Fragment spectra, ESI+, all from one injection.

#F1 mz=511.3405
- S (over 25%): 55.0548 [C4H7+] 67.0548 [C5H7+] 79.0548 [C6H7+] 81.0704 [C6H9+] 91.0547 [C7H7+] 93.0702 [C7H9+] 105.0701 [C8H9+] 117.0701 [C9H9+] 119.0857 [C9H11+] 128.0620 129.0699 [C10H9+] 131.0855 [C10H11+] 141.0696 [C11H9+] 142.0776 143.0854 [C11H11+] 155.0854 [C12H11+] 157.1012 [C12H13+] 167.0854 [C13H11+] 169.1010 [C13H13+] 181.1012 [C14H13+] 183.1167 [C14H15+] 195.1168 [C15H15+] 197.1322 [C15H17+] 419.2938 511.3411 [C32H47O5+ (precursor)]
- M (5 to 25%): 69.0704 [C5H9+] 95.0859 [C7H11+] 209.1324 [C16H17+]
-> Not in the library, but it fragments like 3-O-Acetyl-16alpha-hydroxytrametenolic acid (CC(=O)OC1CCC2(C)C3=C(CCC2C1(C)C)C1(C)CC(O)C(C(CCC=C(C)C)C(=O)O)C1(C)CC3) offset by -4.0313 = -H4. Likely C32H46O5, observed as [M+H]+. Treat the relationship as a lead only. It comes off at 15.1 min.

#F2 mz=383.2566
- S (over 25%): 67.0548 [C5H7+] 79.0548 [C6H7+] 81.0704 [C6H9+] 91.0546 [C7H7+] 93.0703 [C7H9+] 95.0495 [C6H7O+] 95.0860 [C7H11+] 105.0702 [C8H9+] 107.0857 [C8H11+] 109.1014 [C8H13+] 117.0701 [C9H9+] 119.0856 [C9H11+] 121.0649 [C8H9O+] 121.1012 [C9H13+] 131.0854 [C10H11+] 145.1011 [C11H13+] 149.0960 [C10H13O+] 157.1010 [C12H13+] 165.0910 [C10H13O2+] 203.1427 [C14H19O+] 221.1533 [C14H21O2+]
- M (5 to 25%): 109.0651 [C7H9O+] 123.0804 [C8H11O+] 129.0699 [C10H9+] 135.0804 [C9H11O+] 143.0855 [C11H11+] 151.0752 [C9H11O2+] 234.1614 [C15H22O2+•]
-> Likely formula C25H34O3 ([M+H]+, ion C25H35O3+). Likely class: Prenol lipids. It comes off at 15.1 min.
Chance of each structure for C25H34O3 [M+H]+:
5,6-epoxy-3-hydroxy-5,6-dihydro-12'-apo-beta-caroten-12'-al, CC(C=O)=CC=CC=C(C)C=CC=C(C)C=CC12OC1(C)CC(O)CC2(C)C: 0.16
CC(C=O)=CC=CC=C(C)C=CC=C(C)C=C=C1C(C)(C)CC(O)CC1(C)O: 0.04
CC(C=CC=C(C)C=CC1=C(C)C(=O)C(O)CC1(C)C)=CC=CC=C(C)CO (in silico): 0.03
none of these: 0.77

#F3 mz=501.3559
- S (over 25%): 55.0549 [C4H7+] 67.0549 [C5H7+] 79.0548 [C6H7+] 81.0704 [C6H9+] 91.0547 [C7H7+] 93.0703 [C7H9+] 95.0496 [C6H7O+] 95.0859 [C7H11+] 121.1013 [C9H13+]
- M (5 to 25%): 53.0392 [C4H5+] 65.0392 [C5H5+] 69.0705 [C5H9+] 77.0391 [C6H5+] 83.0861 [C6H11+] 97.0653 [C6H9O+] 105.0451 105.0702 [C8H9+] 107.0858 [C8H11+] 109.1015 [C8H13+] 117.0702 [C9H9+] 119.0856 [C9H11+] 131.0855 [C10H11+] 133.1012 [C10H13+] 135.1169 [C10H15+] 145.1011 [C11H13+] 149.1325 [C11H17+] 159.1167 [C12H15+] 501.3569 [C31H49O5+ (precursor)]
-> Composition C31H49O5+; not identified further. It comes off at 15.4 min.

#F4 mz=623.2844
- S (over 25%): 67.0548 [C5H7+] 79.0548 [C6H7+] 81.0704 [C6H9+] 91.0547 [C7H7+] 93.0703 [C7H9+] 105.0702 [C8H9+] 275.2002 563.2644
- M (5 to 25%): 55.0549 [C4H7+] 69.0705 [C5H9+] 95.0496 [C6H7O+] 95.0859 [C7H11+] 107.0494 [C7H7O+] 107.0858 [C8H11+] 109.0650 [C7H9O+] 117.0701 [C9H9+] 119.0857 [C9H11+] 121.0649 [C8H9O+] 121.1012 [C9H13+] 131.0856 [C10H11+] 133.1012 [C10H13+] 145.1010 [C11H13+] 147.1167 [C11H15+] 159.1167 [C12H15+] 209.1070 [C14H13N2+] 257.1895 [C16H23N3+•] 293.2106 623.2855 [C36H39N4O6+ (precursor)]
-> Composition C36H39N4O6+; not identified further. Another ion of the same compound would help confirm this. It comes off at 15.5 min.

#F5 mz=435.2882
- S (over 25%): 79.0548 [C6H7+] 91.0547 [C7H7+] 93.0703 [C7H9+] 105.0701 [C8H9+] 109.0651 [C7H9O+]
- M (5 to 25%): 67.0549 [C5H7+] 81.0704 [C6H9+] 95.0497 [C6H7O+] 95.0860 [C7H11+] 107.0859 [C8H11+] 117.0702 [C9H9+] 119.0857 [C9H11+] 123.0806 [C8H11O+] 131.0856 [C10H11+] 133.1012 [C10H13+] 135.0804 [C9H11O+] 142.0777 [C11H10+•] 143.0856 [C11H11+] 145.1010 [C11H13+] 151.0754 [C9H11O2+] 155.0855 [C12H11+] 157.1014 [C12H13+] 167.0855 [C13H11+] 169.1010 [C13H13+] 183.1170 [C14H15+] 189.1273 [C13H17O+] 197.1327 [C15H17+] 332.1538
-> Tentative composition C29H39O3+. It comes off at 15.6 min.

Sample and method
Sample origin: Arabidopsis thaliana
Acquired on: Q Exactive
Run details: treatment: wounding; material: leaves; time: 0 h after wounding; genotype: sulfotransferase 2a mutant; method: C18 reverse phase, positive ESI, Q Exactive; extract: methanol-water (1:1); setting: ambient light
Dataset: Athaliana WT mutant 0-6h positive mode
Repository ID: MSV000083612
